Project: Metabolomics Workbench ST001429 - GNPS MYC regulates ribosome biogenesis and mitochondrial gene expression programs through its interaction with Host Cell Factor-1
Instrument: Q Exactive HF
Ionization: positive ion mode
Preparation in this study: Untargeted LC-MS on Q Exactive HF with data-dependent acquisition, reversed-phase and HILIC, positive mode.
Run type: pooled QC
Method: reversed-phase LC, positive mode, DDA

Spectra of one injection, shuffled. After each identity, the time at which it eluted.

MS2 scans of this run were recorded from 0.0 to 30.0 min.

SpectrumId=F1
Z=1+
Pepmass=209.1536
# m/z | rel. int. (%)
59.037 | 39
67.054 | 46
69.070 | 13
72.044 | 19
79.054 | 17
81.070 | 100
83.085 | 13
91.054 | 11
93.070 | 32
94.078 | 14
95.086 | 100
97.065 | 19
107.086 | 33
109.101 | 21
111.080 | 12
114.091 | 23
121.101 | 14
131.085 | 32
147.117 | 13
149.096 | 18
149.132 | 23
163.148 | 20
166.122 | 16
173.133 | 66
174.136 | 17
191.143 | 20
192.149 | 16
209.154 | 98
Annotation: Ion formula C13H21O2+; adduct and structure open. Retention 1176 s.

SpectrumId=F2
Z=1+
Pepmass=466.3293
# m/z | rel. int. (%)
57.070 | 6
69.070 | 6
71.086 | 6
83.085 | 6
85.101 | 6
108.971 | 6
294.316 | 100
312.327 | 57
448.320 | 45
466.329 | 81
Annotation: Likely formula C23H48NO6P ([M+H]+, ion C23H49NO6P+). Class: Glycerophospholipids. Retention 1133 s.

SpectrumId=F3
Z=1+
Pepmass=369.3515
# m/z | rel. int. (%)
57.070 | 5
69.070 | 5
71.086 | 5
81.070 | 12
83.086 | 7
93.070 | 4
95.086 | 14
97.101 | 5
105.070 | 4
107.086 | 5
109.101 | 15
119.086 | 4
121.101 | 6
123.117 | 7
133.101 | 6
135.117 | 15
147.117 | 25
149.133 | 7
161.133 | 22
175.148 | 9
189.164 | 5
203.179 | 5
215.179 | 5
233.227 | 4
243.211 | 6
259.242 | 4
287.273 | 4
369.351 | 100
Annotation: Ion formula C27H45+; adduct and structure open. Retention 1156 s.

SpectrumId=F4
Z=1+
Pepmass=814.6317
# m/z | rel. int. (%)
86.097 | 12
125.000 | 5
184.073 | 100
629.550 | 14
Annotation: Lipid: PC 38:2 (C46H88NO8P, [M+H]+). Retention 1130 s.

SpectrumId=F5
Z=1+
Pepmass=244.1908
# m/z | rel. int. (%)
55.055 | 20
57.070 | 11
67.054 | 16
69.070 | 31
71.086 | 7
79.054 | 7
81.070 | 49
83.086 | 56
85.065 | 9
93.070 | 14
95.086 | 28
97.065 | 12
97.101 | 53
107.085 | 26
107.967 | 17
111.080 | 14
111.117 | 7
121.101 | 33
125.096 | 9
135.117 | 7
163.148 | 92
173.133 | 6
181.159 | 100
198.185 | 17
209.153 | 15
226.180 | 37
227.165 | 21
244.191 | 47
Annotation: Likely formula C13H25NO3 ([M+H]+, ion C13H26NO3+). Class: Fatty Acyls. Retention 1190 s.
Chance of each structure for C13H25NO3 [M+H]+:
  13-amino-13-oxotridecanoic acid, NC(=O)CCCCCCCCCCCC(=O)O (in silico), p=0.13
  not listed, p=0.87

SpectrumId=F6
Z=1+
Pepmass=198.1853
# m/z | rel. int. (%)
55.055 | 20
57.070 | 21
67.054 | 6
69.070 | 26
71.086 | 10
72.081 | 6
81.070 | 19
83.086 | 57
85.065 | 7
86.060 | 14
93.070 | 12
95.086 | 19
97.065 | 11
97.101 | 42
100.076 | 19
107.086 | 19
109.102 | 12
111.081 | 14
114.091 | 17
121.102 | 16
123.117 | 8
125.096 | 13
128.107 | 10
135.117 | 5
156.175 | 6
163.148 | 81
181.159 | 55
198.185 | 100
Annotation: Ion formula C12H24NO+; adduct and structure open. May be an in-source fragment. Retention 1177 s.

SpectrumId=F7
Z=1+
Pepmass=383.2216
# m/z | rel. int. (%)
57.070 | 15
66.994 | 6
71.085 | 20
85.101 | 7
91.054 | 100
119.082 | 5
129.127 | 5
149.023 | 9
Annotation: Ion formula C24H31O4+; adduct and structure open. Retention 1162 s.

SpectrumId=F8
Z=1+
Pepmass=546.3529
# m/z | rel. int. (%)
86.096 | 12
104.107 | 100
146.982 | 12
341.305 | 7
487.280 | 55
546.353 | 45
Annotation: LPC 18:0, C26H54NO7P, [M+Na]+ (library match). Branching and the place of the chain on the backbone are not determined. Retention 1145 s.

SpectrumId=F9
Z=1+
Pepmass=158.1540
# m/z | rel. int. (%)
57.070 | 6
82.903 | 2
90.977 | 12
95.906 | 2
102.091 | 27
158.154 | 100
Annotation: Likely formula C9H19NO ([M+H]+, ion C9H20NO+). Retention 1132 s.
Chance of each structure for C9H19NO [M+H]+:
  3-methyl-N-(2-methylpropyl)butanamide, CC(C)CNC(=O)CC(C)C, p=0.04
  N,N-dibutylformamide, CCCCN(C=O)CCCC, p=0.04
  N-(2-methylpropyl)pentanamide, CCCCC(=O)NCC(C)C, p=0.04
  not listed, p=0.88

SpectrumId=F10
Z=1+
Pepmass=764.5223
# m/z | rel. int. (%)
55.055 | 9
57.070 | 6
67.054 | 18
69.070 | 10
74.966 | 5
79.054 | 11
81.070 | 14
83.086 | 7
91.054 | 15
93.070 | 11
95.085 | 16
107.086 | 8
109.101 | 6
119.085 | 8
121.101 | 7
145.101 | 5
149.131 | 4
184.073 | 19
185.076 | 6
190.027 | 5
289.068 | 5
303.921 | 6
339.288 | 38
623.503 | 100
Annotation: Ion formula C43H75NO8P+; adduct and structure open. Retention 1129 s.

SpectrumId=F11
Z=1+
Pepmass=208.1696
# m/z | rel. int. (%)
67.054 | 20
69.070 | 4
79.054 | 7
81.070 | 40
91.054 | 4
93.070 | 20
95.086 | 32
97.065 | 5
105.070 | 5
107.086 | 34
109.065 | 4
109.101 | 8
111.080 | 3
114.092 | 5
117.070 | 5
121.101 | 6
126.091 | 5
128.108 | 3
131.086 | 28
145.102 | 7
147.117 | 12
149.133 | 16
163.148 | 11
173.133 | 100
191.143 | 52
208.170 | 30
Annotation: Ion formula C13H22NO+; adduct and structure open. Retention 1177 s.

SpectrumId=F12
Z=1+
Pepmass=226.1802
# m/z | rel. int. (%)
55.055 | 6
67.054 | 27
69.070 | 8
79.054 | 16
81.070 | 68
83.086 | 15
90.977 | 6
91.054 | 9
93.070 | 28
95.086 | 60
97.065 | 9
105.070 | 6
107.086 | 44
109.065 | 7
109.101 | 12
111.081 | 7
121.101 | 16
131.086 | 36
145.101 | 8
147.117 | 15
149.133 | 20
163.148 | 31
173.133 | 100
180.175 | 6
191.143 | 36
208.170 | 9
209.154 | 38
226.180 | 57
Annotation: Ion formula C13H24NO2+; adduct and structure open. Retention 1179 s.

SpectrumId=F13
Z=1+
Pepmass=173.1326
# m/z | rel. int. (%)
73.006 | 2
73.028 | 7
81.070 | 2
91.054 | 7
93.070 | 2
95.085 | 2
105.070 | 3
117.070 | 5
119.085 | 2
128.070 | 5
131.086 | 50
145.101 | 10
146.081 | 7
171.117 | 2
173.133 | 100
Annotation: Ion formula C13H17+; adduct and structure open. Retention 1178 s.

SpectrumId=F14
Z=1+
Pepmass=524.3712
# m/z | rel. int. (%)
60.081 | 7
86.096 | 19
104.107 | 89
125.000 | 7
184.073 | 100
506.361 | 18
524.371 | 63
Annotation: [M+H]+ of LPC 18:0, C26H54NO7P (rule-based lipid annotation). The spectrum gives chain length, not branching or attachment site. Retention 1147 s.

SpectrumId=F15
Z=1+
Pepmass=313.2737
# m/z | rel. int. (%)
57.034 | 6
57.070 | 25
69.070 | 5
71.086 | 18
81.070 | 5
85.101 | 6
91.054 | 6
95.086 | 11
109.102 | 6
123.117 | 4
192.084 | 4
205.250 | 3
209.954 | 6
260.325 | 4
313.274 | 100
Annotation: Ion formula C19H37O3+; adduct and structure open. Retention 1134 s.

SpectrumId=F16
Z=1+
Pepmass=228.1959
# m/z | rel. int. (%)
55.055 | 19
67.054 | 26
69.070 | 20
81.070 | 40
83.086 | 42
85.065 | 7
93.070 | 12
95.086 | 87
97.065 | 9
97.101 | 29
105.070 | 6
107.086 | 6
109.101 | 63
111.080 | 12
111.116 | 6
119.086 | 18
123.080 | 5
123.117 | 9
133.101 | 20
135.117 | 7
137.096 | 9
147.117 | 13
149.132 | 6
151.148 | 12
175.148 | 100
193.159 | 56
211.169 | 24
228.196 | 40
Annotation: Ion formula C13H26NO2+; adduct and structure open. Retention 1190 s.

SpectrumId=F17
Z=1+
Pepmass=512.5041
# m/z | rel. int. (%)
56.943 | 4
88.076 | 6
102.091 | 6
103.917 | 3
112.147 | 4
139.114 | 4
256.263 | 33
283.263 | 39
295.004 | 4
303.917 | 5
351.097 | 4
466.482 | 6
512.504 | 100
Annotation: Ion formula C32H66NO3+; adduct and structure open. Retention 1138 s.

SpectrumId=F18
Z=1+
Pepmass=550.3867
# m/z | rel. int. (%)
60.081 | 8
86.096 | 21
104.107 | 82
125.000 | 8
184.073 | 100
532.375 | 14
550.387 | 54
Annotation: LPC 20:1, C28H56NO7P, [M+H]+; lysophosphatidylcholine by its class-specific fragments. Retention 1169 s.

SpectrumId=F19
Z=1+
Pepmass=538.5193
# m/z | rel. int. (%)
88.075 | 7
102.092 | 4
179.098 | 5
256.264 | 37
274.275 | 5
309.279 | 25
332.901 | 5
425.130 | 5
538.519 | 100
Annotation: Ion formula C34H68NO3+; adduct and structure open. Retention 1139 s.
Chance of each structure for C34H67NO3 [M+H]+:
  CCCCCCCCC=CCCCCCCCC(=O)OCCN(CCO)CCCCCCCCCCCC (in silico), p=0.13
  not listed, p=0.87

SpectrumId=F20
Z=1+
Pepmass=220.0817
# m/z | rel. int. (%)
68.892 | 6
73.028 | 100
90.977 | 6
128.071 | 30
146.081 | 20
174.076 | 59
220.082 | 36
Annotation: Likely formula C8H13NO6 ([M+H]+, ion C8H14NO6+). Retention 1118 s.
